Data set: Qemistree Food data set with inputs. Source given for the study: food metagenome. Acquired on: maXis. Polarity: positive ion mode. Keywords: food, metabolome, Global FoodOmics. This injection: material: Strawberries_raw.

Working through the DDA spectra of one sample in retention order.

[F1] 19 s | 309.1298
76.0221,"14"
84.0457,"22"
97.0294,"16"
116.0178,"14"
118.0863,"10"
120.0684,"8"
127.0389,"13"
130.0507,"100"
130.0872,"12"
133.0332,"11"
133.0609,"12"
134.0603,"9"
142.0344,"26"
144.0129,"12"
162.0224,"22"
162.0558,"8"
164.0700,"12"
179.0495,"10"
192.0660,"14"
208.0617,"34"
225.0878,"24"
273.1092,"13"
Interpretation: Ion C11H21N2O8+, likely [M+H]+ of C11H20N2O8; structure open. Likely class: Carboxylic acids and derivatives. Confidence 0.95.
Candidates for C11H20N2O8 [M+H]+, with the chance of each: NC(=O)CCC(NCC(=O)C(O)C(O)C(O)CO)C(=O)O: 0.46 | NC(=O)CCC(NC(C=O)C(O)C(O)C(O)CO)C(=O)O (in silico): 0.04 | not listed: 0.50
Fragment ions: 273.1092 C11H17N2O6+ (2 H2O lost) | 225.0878 C10H13N2O4+ (CH8O4 lost) | 208.0617 C10H10NO4+ (CH11NO4 lost) | 192.0660 C10H10NO3+ (CH11NO5 lost) | 162.0558 C9H8NO2+ (C2H13NO6 lost) | 142.0344 C2H8NO6+ (C9H13NO2 lost) | 134.0603 C8H8NO+ (C3H13NO7 lost) | 133.0609 C4H9N2O3+ (C7H12O5 lost) | 130.0872 C6H12NO2+ (C5H9NO6 lost) | 130.0507 C5H8NO3+ (C6H13NO5 lost) | 127.0389 C6H7O3+ (C5H14N2O5 lost) | 118.0863 C5H12NO2+ (C6H9NO6 lost) | 97.0294 C5H5O2+

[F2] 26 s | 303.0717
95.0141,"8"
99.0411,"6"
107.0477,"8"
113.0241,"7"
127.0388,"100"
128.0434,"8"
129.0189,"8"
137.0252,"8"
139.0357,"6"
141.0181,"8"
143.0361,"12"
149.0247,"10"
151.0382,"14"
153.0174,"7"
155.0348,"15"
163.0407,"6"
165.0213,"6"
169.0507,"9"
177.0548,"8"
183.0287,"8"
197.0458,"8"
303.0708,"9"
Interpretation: Ion C12H15O9+, likely [M+H]+ of C12H14O9; structure open. Confidence 0.93.
Candidates for C12H14O9 [M+H]+, with the chance of each: O=C(O)C1OC(Oc2cc(O)cc(O)c2)C(O)C(O)C1O: 0.15 | not listed: 0.85
Fragment ions: 303.0708 C12H15O9+ (precursor) | 197.0458 C9H9O5+ (C3H6O4 lost) | 183.0287 C8H7O5+ (C4H8O4 lost) | 177.0548 C10H9O3+ (C2H6O6 lost) | 169.0507 C8H9O4+ (C4H6O5 lost) | 155.0348 C7H7O4+ (C5H8O5 lost) | 149.0247 C8H5O3+ (C4H10O6 lost) | 141.0181 C6H5O4+ (C6H10O5 lost) | 129.0189 C5H5O4+ (C7H10O5 lost) | 127.0388 C6H7O3+ (C6H8O6 lost) | 113.0241 C5H5O3+ (C7H10O6 lost) | 95.0141 C5H3O2+

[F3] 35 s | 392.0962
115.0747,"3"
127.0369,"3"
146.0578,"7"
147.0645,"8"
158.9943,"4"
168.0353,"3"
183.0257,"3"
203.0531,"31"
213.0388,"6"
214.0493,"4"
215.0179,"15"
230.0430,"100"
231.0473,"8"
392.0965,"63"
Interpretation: Ion C16H19NNaO9+, likely [M+Na]+ of C16H19NO9; structure open. Confidence 0.96.
Candidates for C16H19NO9 [M+Na]+, with the chance of each: O=C(O)CC1(OC2OC(CO)C(O)C(O)C2O)C(=O)Nc2ccccc21: 0.16 | not listed: 0.84
Fragment ions: 392.0965 C16H19NNaO9+ (precursor) | 230.0430 C10H9NNaO4+ (C6H10O5 lost) | 215.0179 C6H8NaO7+ (C10H11NO2 lost) | 203.0531 C6H12NaO6+ (C10H7NO3 lost) | 146.0578 C7H9NNaO+

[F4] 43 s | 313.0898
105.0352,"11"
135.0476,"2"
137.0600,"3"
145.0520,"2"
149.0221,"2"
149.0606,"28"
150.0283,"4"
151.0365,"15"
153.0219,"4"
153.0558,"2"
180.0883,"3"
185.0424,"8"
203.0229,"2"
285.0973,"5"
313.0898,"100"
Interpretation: Ion C12H18NaO8+, likely [M+Na]+ of C12H18O8; structure open. Confidence 0.94.
Candidates for C12H18O8 [M+Na]+, with the chance of each: 2,5-dimethyl-4-hydroxy-3(2H)-furanone beta-glucopyranoside, CC1=C(OC2OC(CO)C(O)C(O)C2O)C(=O)C(C)O1: 0.46 | CC1=C(OC2OC(CO)C(O)C(O)C2O)OC(C)C1=O: 0.07 | CC1=C(OC2OC(CO)C(O)C(O)C2O)C(=O)OC1C: 0.06 | not listed: 0.41
Fragment ions: 313.0898 C12H18NaO8+ (precursor) | 185.0424 C6H10NaO5+ (C6H8O3 lost) | 153.0558 C8H9O3+ (C4H9NaO5 lost) | 151.0365 C6H8NaO3+ (C6H10O5 lost) | 149.0606 C9H9O2+ (C3H9NaO6 lost) | 149.0221 C6H6NaO3+ (C6H12O5 lost) | 137.0600 C8H9O2+ (C4H9NaO6 lost)

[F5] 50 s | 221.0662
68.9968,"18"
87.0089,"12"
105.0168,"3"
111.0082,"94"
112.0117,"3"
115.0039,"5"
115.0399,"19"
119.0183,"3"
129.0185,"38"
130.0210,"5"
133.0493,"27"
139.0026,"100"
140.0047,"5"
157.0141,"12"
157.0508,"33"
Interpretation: Ion C8H13O7+, likely [M+H]+ of C8H12O7; structure open. Likely class: Carboxylic acids and derivatives. Confidence 1.00.
Candidates for C8H12O7 [M+H]+, with the chance of each: 2-(2-ethoxy-2-oxoethyl)-2-hydroxybutanedioic acid, CCOC(=O)CC(O)(CC(=O)O)C(=O)O: 0.40 | Citronensauredimethylester, COC(=O)CC(O)(CC(=O)OC)C(=O)O: 0.04 | 3-ethoxycarbonyl-3-hydroxypentanedioic acid, CCOC(=O)C(O)(CC(=O)O)CC(=O)O: 0.03 | not listed: 0.53
Fragment ions: 157.0508 C7H9O4+ (CH2O2 + H2O lost) | 157.0141 C6H5O5+ (C2H8O2 lost) | 133.0493 C5H9O4+ (C3H4O3 lost) | 129.0185 C5H5O4+ (C3H8O3 lost) | 115.0399 C5H7O3+ (C3H6O4 lost) | 115.0039 C4H3O4+ (C4H10O3 lost) | 111.0082 C5H3O3+ (C3H10O4 lost) | 87.0089 C3H3O3+ (C5H10O4 lost) | 68.9968 C3HO2+ (C5H12O5 lost)

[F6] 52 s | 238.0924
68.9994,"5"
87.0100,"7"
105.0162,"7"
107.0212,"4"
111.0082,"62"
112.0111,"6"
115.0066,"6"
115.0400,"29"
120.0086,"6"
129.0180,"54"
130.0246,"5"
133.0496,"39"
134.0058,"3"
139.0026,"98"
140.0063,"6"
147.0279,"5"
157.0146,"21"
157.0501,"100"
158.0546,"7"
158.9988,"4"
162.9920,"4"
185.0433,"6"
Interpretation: Ion C8H16NO7+, likely [M+NH4]+ of C8H12O7; structure open. Confidence 1.00.
Candidates for C8H12O7 [M+NH4]+, with the chance of each: 2-(2-ethoxy-2-oxoethyl)-2-hydroxybutanedioic acid, CCOC(=O)CC(O)(CC(=O)O)C(=O)O: 0.24 | 3-ethoxycarbonyl-3-hydroxypentanedioic acid, CCOC(=O)C(O)(CC(=O)O)CC(=O)O: 0.06 | not listed: 0.70
Fragment ions: 157.0501 C7H9O4+ (CH7NO3 lost) | 157.0146 C6H5O5+ (C2H11NO2 lost) | 133.0496 C5H9O4+ (C3H7NO3 lost) | 129.0180 C5H5O4+ (C3H11NO3 lost) | 115.0400 C5H7O3+ (C3H9NO4 lost) | 111.0082 C5H3O3+ (C3H13NO4 lost)

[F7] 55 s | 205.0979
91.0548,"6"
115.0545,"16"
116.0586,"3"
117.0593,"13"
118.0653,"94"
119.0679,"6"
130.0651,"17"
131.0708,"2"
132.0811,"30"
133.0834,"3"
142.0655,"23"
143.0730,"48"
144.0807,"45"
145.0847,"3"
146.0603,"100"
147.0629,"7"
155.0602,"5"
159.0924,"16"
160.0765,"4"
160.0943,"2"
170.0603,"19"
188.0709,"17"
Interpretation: [M+H]+ of Tryptophan (C11H12N2O2); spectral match. NC(Cc1c[nH]c2ccccc12)C(=O)O. (Organoheterocyclic compounds > Indoles and derivatives).
Fragment ions: 188.0709 C11H10NO2+ (NH3 lost) | 170.0603 C11H8NO+ (H2O + NH3 lost) | 159.0924 C10H11N2+ tryptophan immonium | 146.0603 C9H8NO+ (C2H5NO lost) | 144.0807 C10H10N+ (CH3NO2 lost) | 143.0730 C10H9N+• | 142.0655 C10H8N+ (CH5NO2 lost) | 132.0811 C9H10N+ (*Cc1c[nH]c2ccccc12) | 130.0651 C9H8N+ indolylmethyl (quinolinium) | 118.0653 C8H8N+ (*c1c[nH]c2ccccc12) | 115.0545 C9H7+ (C2H6N2O2 lost) | 91.0548 C7H7+ (C4H6N2O2 lost)

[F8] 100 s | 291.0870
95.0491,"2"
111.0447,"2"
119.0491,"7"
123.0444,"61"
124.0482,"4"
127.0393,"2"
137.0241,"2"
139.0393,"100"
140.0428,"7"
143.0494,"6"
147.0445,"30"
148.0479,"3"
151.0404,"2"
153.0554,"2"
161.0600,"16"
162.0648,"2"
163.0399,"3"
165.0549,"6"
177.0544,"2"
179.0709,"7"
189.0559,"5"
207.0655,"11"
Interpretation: Putatively epicatechin (C15H14O6, [M+H]+): Oc1cc(O)c2c(c1)OC(c1ccc(O)c(O)c1)C(O)C2 Could also be 3`,4,4`,5,7-Pentahydroxyflavan (Oc1cc(O)c2c(c1)OC(c1ccc(O)c(O)c1)CC2O). Class: Phenylpropanoids and polyketides / Flavonoids.
Fragment ions: 207.0655 C11H11O4+ (C4H4O2 lost) | 189.0559 C11H9O3+ (C4H6O3 lost) | 179.0709 C10H11O3+ (C5H4O3 lost) | 177.0544 C10H9O3+ (C5H6O3 lost) | 165.0549 C9H9O3+ (C6H6O3 lost) | 163.0399 C9H7O3+ (C6H8O3 lost) | 161.0600 C10H9O2+ (C5H6O4 lost) | 153.0554 C8H9O3+ (C7H6O3 lost) | 151.0404 C8H7O3+ (C7H8O3 lost) | 147.0445 C9H7O2+ (C6H8O4 lost) | 143.0494 C10H7O+ (C5H8O5 lost) | 139.0393 C7H7O3+ (C8H8O3 lost) | 137.0241 C7H5O3+ (C8H10O3 lost) | 127.0393 C6H7O3+ (C9H8O3 lost) | 123.0444 C7H7O2+ (C8H8O4 lost) | 119.0491 C8H7O+ (C7H8O5 lost) | 111.0447 C6H7O2+ (C9H8O4 lost)

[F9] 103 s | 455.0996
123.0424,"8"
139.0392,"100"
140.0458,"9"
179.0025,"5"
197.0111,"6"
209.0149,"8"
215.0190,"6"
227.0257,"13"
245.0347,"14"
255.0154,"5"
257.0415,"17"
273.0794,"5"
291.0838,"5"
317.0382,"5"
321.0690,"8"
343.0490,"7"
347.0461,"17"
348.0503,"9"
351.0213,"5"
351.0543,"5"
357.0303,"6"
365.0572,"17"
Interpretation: Unassigned.

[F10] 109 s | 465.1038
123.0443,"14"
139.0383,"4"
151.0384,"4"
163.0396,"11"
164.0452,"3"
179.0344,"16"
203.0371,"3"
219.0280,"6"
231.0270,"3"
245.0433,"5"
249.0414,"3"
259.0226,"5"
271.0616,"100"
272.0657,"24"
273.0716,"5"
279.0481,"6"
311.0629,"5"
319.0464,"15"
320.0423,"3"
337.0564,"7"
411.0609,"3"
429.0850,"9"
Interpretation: The ion is C21H21O12+. Confidence 0.99.
Fragment ions: 429.0850 C21H17O10+ (2 H2O lost) | 337.0564 C15H13O9+ (C6H8O3 lost) | 319.0464 C15H11O8+ (C6H10O4 lost) | 311.0629 C10H15O11+ (C11H6O lost) | 271.0616 C15H11O5+ (C6H10O7 lost) | 179.0344 C9H7O4+ | 163.0396 C9H7O3+ | 123.0443 C7H7O2+

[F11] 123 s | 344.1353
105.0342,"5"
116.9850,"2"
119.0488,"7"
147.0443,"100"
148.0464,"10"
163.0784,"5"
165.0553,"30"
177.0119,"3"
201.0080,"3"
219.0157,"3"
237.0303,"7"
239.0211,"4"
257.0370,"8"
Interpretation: Coumaroyl Hexoside, O=C(C=Cc1ccc(O)cc1)OC1OC(CO)C(O)C(O)C1O or a close isomer (C15H18O8, [M+NH4]+). Likely class: Cinnamic acids and derivatives. Confidence 0.93.
Candidates for C15H18O8 [M+NH4]+, with the chance of each: Coumaroyl Hexoside, O=C(C=Cc1ccc(O)cc1)OC1OC(CO)C(O)C(O)C1O: 0.27 | O=C(C=Cc1ccccc1O)OC1OC(CO)C(O)C(O)C1O: 0.05 | O=C(C=Cc1ccc(O)cc1)OCC1OC(O)C(O)C(O)C1O: 0.04 | O=C(O)C=Cc1ccc(OC2OC(CO)C(O)C(O)C2O)cc1: 0.04 | not listed: 0.60
Fragment ions: 165.0553 C9H9O3+ (C6H13NO5 lost) | 147.0443 C9H7O2+ (C6H15NO6 lost) | 119.0488 C8H7O+ | 105.0342 C7H5O+

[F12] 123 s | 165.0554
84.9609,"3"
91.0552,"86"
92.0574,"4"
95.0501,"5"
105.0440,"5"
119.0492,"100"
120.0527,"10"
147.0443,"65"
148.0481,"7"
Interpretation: The ion is C9H9O3+. Likely class: Cinnamic acids and derivatives. Confidence 1.00.
Fragment ions: 147.0443 C9H7O2+ (H2O lost) | 119.0492 C8H7O+ (CH2O2 lost) | 95.0501 C6H7O+ (C3H2O2 lost) | 91.0552 C7H7+ (C2H2O3 lost)

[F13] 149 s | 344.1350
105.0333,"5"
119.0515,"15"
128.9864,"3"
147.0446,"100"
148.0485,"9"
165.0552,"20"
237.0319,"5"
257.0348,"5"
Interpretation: Coumaroyl Hexoside, O=C(C=Cc1ccc(O)cc1)OC1OC(CO)C(O)C(O)C1O or a close isomer (C15H18O8, [M+NH4]+). Confidence 0.94.
Candidates for C15H18O8 [M+NH4]+, with the chance of each: Coumaroyl Hexoside, O=C(C=Cc1ccc(O)cc1)OC1OC(CO)C(O)C(O)C1O: 0.28 | O=C(C=Cc1ccccc1O)OC1OC(CO)C(O)C(O)C1O: 0.05 | O=C(C=Cc1ccc(O)cc1)OCC1OC(O)C(O)C(O)C1O: 0.04 | O=C(O)C=Cc1ccc(OC2OC(CO)C(O)C(O)C2O)cc1: 0.04 | not listed: 0.59
Fragment ions: 165.0552 C9H9O3+ (C6H13NO5 lost) | 147.0446 C9H7O2+ (C6H15NO6 lost) | 105.0333 C7H5O+

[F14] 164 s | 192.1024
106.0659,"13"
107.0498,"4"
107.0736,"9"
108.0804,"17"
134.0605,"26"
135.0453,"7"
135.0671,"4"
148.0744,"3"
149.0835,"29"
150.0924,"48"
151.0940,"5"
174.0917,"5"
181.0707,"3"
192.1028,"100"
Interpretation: The ion is C11H14NO2+. Likely class: Pyridines and derivatives. Confidence 1.00.
Fragment ions: 192.1028 C11H14NO2+ (precursor) | 174.0917 C11H12NO+ (H2O lost) | 150.0924 C9H12NO+ (C2H2O lost) | 149.0835 C9H11NO+• | 135.0453 C8H7O2+ (C3H7N lost) | 134.0605 C8H8NO+ (C3H6O lost) | 108.0804 C7H10N+ (C4H4O2 lost) | 107.0736 C7H9N+• | 107.0498 C7H7O+ (C4H7NO lost) | 106.0659 C7H8N+ (C4H6O2 lost)

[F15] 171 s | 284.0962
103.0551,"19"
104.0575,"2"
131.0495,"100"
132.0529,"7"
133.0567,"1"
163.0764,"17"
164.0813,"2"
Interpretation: The ion is C13H18NO4S+. Likely class: Carboxylic acids and derivatives. Confidence 1.00.
Fragment ions: 163.0764 C10H11O2+ (C3H7NO2S lost) | 131.0495 C9H7O+ (C4H11NO3S lost) | 103.0551 C8H7+ (C5H11NO4S lost)

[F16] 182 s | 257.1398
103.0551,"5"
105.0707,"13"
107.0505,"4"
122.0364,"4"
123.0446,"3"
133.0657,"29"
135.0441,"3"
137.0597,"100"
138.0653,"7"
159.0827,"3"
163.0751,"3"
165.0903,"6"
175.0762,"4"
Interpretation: Ion C13H21O5+, likely [M+H]+ of C13H20O5; structure open. Confidence 0.99.
Candidates for C13H20O5 [M+H]+, with the chance of each: 2-[4-(3-Hydroxypropyl)-2-methoxyphenoxy]-1,3-propanediol, COc1cc(CCCO)ccc1OC(CO)CO: 0.50 | not listed: 0.50
Fragment ions: 175.0762 C11H11O2+ (C2H10O3 lost) | 137.0597 C8H9O2+ (C5H12O3 lost) | 133.0657 C9H9O+ (C4H12O4 lost) | 107.0505 C7H7O+ (C6H14O4 lost) | 105.0707 C8H9+ (C5H12O5 lost) | 103.0551 C8H7+ (C5H14O5 lost)

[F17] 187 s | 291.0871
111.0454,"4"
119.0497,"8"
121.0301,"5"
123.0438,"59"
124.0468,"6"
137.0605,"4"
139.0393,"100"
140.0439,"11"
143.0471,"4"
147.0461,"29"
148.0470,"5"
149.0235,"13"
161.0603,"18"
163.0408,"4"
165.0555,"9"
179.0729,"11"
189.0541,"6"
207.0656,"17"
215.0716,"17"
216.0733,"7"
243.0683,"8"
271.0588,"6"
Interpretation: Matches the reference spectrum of epicatechin. Formula C15H14O6, ion [M+H]+, structure Oc1cc(O)c2c(c1)OC(c1ccc(O)c(O)c1)C(O)C2. Alternative with the same formula: 3`,4,4`,5,7-Pentahydroxyflavan (Oc1cc(O)c2c(c1)OC(c1ccc(O)c(O)c1)CC2O).
Fragment ions: 207.0656 C11H11O4+ (C4H4O2 lost) | 165.0555 C9H9O3+ (C6H6O3 lost) | 161.0603 C10H9O2+ (C5H6O4 lost) | 139.0393 C7H7O3+ (C8H8O3 lost) | 123.0438 C7H7O2+ (C8H8O4 lost) | 119.0497 C8H7O+ (C7H8O5 lost) | 111.0454 C6H7O2+ (C9H8O4 lost)

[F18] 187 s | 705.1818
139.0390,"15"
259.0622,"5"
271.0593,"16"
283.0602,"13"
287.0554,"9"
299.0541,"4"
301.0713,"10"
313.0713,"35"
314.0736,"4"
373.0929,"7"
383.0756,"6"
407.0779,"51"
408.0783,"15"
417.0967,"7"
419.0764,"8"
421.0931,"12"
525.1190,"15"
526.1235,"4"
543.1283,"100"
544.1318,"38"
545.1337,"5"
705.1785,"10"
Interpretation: The ion is C36H33O15+. Confidence 0.94.
Candidates, with the chance of each: OCC1OC(Oc2cc3c(O)cc(O)c(C4c5c(O)cc(O)cc5OC(c5ccc(O)cc5)C4O)c3[o+]c2-c2ccc(O)cc2)C(O)C(O)C1O as [M]+: 0.30 | Diinsinin, O=C1CC(c2ccc(O)cc2)Oc2c1c(O)cc1c2C2CC(c3ccc(O)c(O)c3)(Oc3cc(OC4OC(CO)C(O)C(O)C4O)cc(O)c32)O1 as [M+H]+: 0.03 | not listed: 0.67
Fragment ions: 705.1785 C36H33O15+ (precursor) | 543.1283 C30H23O10+ (C6H10O5 lost) | 525.1190 C30H21O9+ (C6H12O6 lost) | 421.0931 C23H17O8+ | 419.0764 C23H15O8+ | 417.0967 C24H17O7+ | 407.0779 C22H15O8+ | 373.0929 C19H17O8+ | 313.0713 C17H13O6+ | 301.0713 C16H13O6+ | 287.0554 C15H11O6+ | 283.0602 C16H11O5+ | 259.0622 C14H11O5+ | 139.0390 C7H7O3+

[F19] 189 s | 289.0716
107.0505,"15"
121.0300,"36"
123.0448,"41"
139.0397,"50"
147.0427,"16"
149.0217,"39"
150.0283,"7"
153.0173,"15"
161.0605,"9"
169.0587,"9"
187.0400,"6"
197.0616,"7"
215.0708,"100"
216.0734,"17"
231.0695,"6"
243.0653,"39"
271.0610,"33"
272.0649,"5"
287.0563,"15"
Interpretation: Ion C15H13O6+, likely [M+H]+ of C15H12O6; structure open. Confidence 0.96.
Fragment ions: 271.0610 C15H11O5+ (H2O lost) | 243.0653 C14H11O4+ (CH2O2 lost) | 215.0708 C13H11O3+ (C2H2O3 lost) | 187.0400 C11H7O3+ (C4H6O3 lost) | 161.0605 C10H9O2+ (C5H4O4 lost) | 139.0397 C7H7O3+ (C8H6O3 lost) | 123.0448 C7H7O2+ (C8H6O4 lost) | 107.0505 C7H7O+ (C8H6O5 lost)

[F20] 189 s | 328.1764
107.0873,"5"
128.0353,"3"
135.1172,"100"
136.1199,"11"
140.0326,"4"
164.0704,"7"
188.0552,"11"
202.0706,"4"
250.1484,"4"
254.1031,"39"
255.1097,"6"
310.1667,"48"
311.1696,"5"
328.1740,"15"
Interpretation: Ion C16H26NO6+, likely [M+H]+ of C16H25NO6; structure open. Confidence 0.88.
Fragment ions: 328.1740 C16H26NO6+ (precursor) | 310.1667 C16H24NO5+ (H2O lost) | 254.1031 C12H16NO5+ (C4H10O lost) | 188.0552 C7H10NO5+ (C9H16O lost) | 164.0704 C9H10NO2+ (C7H16O4 lost) | 135.1172 C10H15+ (C6H11NO6 lost)

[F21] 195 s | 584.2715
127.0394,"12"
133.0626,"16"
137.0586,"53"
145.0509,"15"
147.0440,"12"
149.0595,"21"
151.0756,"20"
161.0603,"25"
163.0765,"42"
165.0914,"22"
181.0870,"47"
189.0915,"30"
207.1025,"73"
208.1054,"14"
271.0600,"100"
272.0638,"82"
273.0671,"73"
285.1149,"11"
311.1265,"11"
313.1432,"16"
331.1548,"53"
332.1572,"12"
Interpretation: Ion C28H42NO12+, likely [M+NH4]+ of C28H38O12; structure open. Confidence 0.93.
Fragment ions: 331.1548 C19H23O5+ | 313.1432 C19H21O4+ | 285.1149 C20H15NO+• | 271.0600 C15H11O5+ | 207.1025 C12H15O3+ | 189.0915 C12H13O2+ | 181.0870 C10H13O3+ | 165.0914 C10H13O2+ | 163.0765 C10H11O2+ | 161.0603 C10H9O2+ | 151.0756 C9H11O2+ | 149.0595 C9H9O2+ | 147.0440 C9H7O2+ | 145.0509 C6H9O4+ | 127.0394 C6H7O3+

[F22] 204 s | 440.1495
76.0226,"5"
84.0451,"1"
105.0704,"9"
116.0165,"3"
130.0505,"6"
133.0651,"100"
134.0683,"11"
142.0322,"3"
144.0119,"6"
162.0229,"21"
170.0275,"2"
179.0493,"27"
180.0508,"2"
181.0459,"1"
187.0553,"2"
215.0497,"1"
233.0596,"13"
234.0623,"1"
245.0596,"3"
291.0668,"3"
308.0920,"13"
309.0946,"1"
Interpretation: Ion C19H26N3O7S+, likely [M+H]+ of C19H25N3O7S; structure open. Likely class: Carboxylic acids and derivatives. Confidence 0.99.
Candidates for C19H25N3O7S [M+H]+, with the chance of each: O=C(O)CNC(=O)C(CS)NC(=O)CCC(NCC=Cc1ccc(O)cc1)C(=O)O (in silico): 0.18 | NC(CCC(=O)NC(CSC(CC=O)c1ccccc1)C(=O)NCC(=O)O)C(=O)O: 0.13 | NC(CCC(=O)NC(CSCC=Cc1ccc(O)cc1)C(=O)NCC(=O)O)C(=O)O: 0.09 | not listed: 0.60
Fragment ions: 162.0229 C5H8NO3S+ | 144.0119 C5H6NO2S+ | 133.0651 C9H9O+ | 130.0505 C5H8NO3+ | 105.0704 C8H9+ | 76.0226 C2H6NS+

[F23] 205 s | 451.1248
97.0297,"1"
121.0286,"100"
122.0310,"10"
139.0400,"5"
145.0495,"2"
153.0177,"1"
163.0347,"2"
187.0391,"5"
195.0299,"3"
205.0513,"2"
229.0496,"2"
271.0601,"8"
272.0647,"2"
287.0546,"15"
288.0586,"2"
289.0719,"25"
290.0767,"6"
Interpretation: Ion C21H23O11+, likely [M+H]+ of C21H22O11; structure open. Confidence 0.95.
Fragment ions: 289.0719 C15H13O6+ (C6H10O5 lost) | 271.0601 C15H11O5+ (C6H12O6 lost) | 187.0391 C11H7O3+ | 139.0400 C7H7O3+ | 121.0286 C7H5O2+

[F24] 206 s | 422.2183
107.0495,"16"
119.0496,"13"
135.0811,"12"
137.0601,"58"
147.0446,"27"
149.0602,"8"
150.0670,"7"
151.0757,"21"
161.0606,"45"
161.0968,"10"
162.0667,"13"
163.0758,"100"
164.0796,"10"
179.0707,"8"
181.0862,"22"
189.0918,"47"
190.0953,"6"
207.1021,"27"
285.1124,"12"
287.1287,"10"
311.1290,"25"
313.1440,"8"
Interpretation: Ion C22H32NO7+, likely [M+NH4]+ of C22H28O7; structure open. Confidence 0.98.
Fragment ions: 313.1440 C19H21O4+ (C3H11NO3 lost) | 311.1290 C19H19O4+ (C3H13NO3 lost) | 287.1287 C17H19O4+ (C5H13NO3 lost) | 207.1021 C12H15O3+ | 189.0918 C12H13O2+ | 181.0862 C10H13O3+ | 179.0707 C10H11O3+ | 163.0758 C10H11O2+ | 161.0968 C11H13O+ | 161.0606 C10H9O2+ | 151.0757 C9H11O2+ | 149.0602 C9H9O2+ | 147.0446 C9H7O2+ | 137.0601 C8H9O2+ | 135.0811 C9H11O+ | 119.0496 C8H7O+ | 107.0495 C7H7O+

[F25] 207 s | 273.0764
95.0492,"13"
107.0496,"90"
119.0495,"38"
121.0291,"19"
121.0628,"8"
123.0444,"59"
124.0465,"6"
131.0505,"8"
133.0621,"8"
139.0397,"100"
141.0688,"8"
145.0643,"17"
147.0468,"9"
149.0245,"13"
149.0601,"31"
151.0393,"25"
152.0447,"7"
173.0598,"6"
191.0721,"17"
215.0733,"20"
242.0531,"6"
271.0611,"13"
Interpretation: Level 3: related to the [M+H]+ ion of Afzelechin, Oc1ccc(C2Oc3cc(O)cc(O)c3CC2O)cc1, with -H2 (-2.0157 Da). Formula C15H12O5, [M+H]+. Treat the relationship as a lead only.
Fragment ions: 173.0598 C11H9O2+ (C4H4O3 lost) | 151.0393 C8H7O3+ (C7H6O2 lost) | 149.0601 C9H9O2+ (C6H4O3 lost) | 139.0397 C7H7O3+ (C8H6O2 lost) | 131.0505 C9H7O+ (C6H6O4 lost) | 123.0444 C7H7O2+ (C8H6O3 lost) | 121.0291 C7H5O2+ (C8H8O3 lost) | 119.0495 C8H7O+ (C7H6O4 lost) | 107.0496 C7H7O+ (C8H6O4 lost) | 95.0492 C6H7O+ (C9H6O4 lost)
